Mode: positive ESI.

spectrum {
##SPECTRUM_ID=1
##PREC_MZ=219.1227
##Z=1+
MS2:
[141.090,100%] (C8H13O2+ (C2H6O3 lost))
[187.096,66%] (C9H15O4+ (CH4O lost))
[155.071,45%] (C8H11O3+ (C2H8O2 lost))
[127.074,35%] (C7H11O2+ (C3H8O3 lost))
[169.089,33%]
[109.064,24%] (C7H9O+ (C3H10O4 lost))
[173.085,16%]
[187.125,13%]
[181.170,12%]
[99.047,12%]
[128.073,10%]
[188.095,8%]
[85.064,6%] (C5H9O+ (C5H10O4 lost))
[181.059,5%]
[99.079,5%] (C6H11O+ (C4H8O4 lost))
}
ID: Ion C10H19O5+, likely [M+H]+ of C10H18O5; structure open. RT = 170 s

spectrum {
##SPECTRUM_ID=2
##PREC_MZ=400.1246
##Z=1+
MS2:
[177.055,100%] (C10H9O3+)
[145.024,71%]
[149.061,15%]
[145.047,12%]
[178.050,10%] (C9H8NO3+)
[101.038,10%] (C8H5+)
[331.205,8%]
[258.007,8%]
[157.009,8%]
[193.039,8%]
[315.041,8%]
[308.898,7%]
[266.943,6%]
[119.081,6%]
[361.049,6%]
[344.844,5%]
[379.057,4%]
}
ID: Ion C17H22NO10+, likely [M+NH4]+ of C17H18O10; structure open. This ion alone may not settle the call. RT = 186 s

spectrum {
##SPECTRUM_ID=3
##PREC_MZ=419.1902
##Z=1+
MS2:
[153.126,100%] (C10H17O+)
[135.117,44%] (C10H15+)
[249.060,28%] (C9H13O8+ (C10H18O2 lost))
[145.049,27%] (C6H9O4+)
[127.036,24%]
[105.018,15%] (C3H5O4+)
[136.118,15%]
[85.029,14%] (C4H5O2+)
[209.056,13%]
[401.179,11%] (C19H29O9+ (H2O lost))
[109.027,10%] (C6H5O2+)
[305.017,10%]
[147.027,10%] (C5H7O5+)
[210.068,10%]
[146.053,9%]
[106.017,9%]
[110.101,9%]
[169.130,9%]
[237.007,8%]
[133.083,8%]
[172.032,8%]
[171.064,8%] (C8H11O4+)
[189.003,8%] (C6H5O7+)
[231.048,8%] (C9H11O7+ (C10H20O3 lost))
[289.055,8%] (C11H13O9+ (C8H18O lost))
[303.064,7%]
[324.023,7%]
[326.065,7%]
[171.141,7%]
[357.198,7%]
[375.048,7%]
[392.969,7%]
[166.123,6%]
[294.878,6%]
[383.169,6%] (C19H27O8+ (2 H2O lost))
[99.045,6%] (C5H7O2+)
}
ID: Composition C19H31O10+; not identified further. RT = 155 s.
Candidates for C19H30O10 [M+H]+, with the chance of each: 0.07 CC(C)C1=CC(OC2OC(COC(=O)CC(=O)O)C(O)C(O)C2O)C(C)(O)CC1 | 0.05 CC(C)C1=C(OC2OC(COC(=O)CC(=O)O)C(O)C(O)C2O)CC(C)(O)CC1 | 0.88 none of these

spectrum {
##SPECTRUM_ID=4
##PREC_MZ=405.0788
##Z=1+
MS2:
[177.055,100%] (C10H9O3+)
[229.031,96%] (C7H10NaO7+ (C10H8O3 lost))
[405.081,60%] (C17H18NaO10+ (precursor))
[199.035,36%] (C10H8NaO3+)
[145.028,25%] (C9H5O2+)
[178.059,12%]
[197.007,11%] (C8H5O6+)
[211.019,10%]
[302.900,10%]
[340.944,8%]
[201.003,7%] (C7H5O7+)
[244.997,7%]
[355.112,7%]
[195.178,6%]
[403.297,6%]
[199.068,6%]
[268.024,6%]
[395.074,6%]
[299.114,5%]
[374.128,5%]
[171.998,5%]
[147.046,5%]
[170.988,4%] (C4H4NaO6+)
[287.047,4%]
[175.931,3%]
[200.034,3%]
}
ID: Ion C17H18NaO10+, likely [M+Na]+ of C17H18O10; structure open. RT = 186 s.
Candidates for C17H18O10 [M+Na]+, with the chance of each: 0.21 COC(=O)C(O)C1OC(=O)C(O)C1OC(=O)C=Cc1ccc(O)c(OC)c1 | 0.09 COC(=O)C(CC(=O)O)C(OC(=O)C=Cc1ccc(O)c(OC)c1)C(=O)O (in silico) | 0.03 COC(=O)C(OC(=O)C=Cc1ccc(O)c(OC)c1)C(CC(=O)O)C(=O)O (in silico) | 0.67 none of these

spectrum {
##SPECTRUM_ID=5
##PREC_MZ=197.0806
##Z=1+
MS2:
[137.059,100%] (C8H9O2+ (C2H4O2 lost))
[179.069,81%] (C10H11O3+ (H2O lost))
[138.062,20%]
[180.078,14%]
[197.079,12%] (C10H13O4+ (precursor))
[151.075,8%] (C9H11O2+ (CH2O2 lost))
[155.973,8%]
[79.051,3%]
[112.085,3%]
[125.060,3%]
[185.076,3%]
[150.969,3%]
[155.107,3%]
[193.012,3%]
[109.060,3%]
[105.032,3%]
[137.134,2%]
[181.129,2%]
}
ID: Ion C10H13O4+, likely [M+H]+ of C10H12O4; structure open. RT = 119 s.
Candidates for C10H12O4 [M+H]+, with the chance of each: 0.30 4Hydroxy3MEthoxyPhenylPropionic acid, COc1cc(CCC(=O)O)ccc1O | 0.07 COc1ccc(CCC(=O)O)cc1O | 0.63 none of these

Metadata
Sample origin: Citrus medica
Instrument: maXis 4G
Study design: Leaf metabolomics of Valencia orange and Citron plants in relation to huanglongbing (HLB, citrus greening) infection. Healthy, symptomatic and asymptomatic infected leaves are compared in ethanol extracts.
Sample: extract: ethanol; material: leaf; strain: Citron
Dataset: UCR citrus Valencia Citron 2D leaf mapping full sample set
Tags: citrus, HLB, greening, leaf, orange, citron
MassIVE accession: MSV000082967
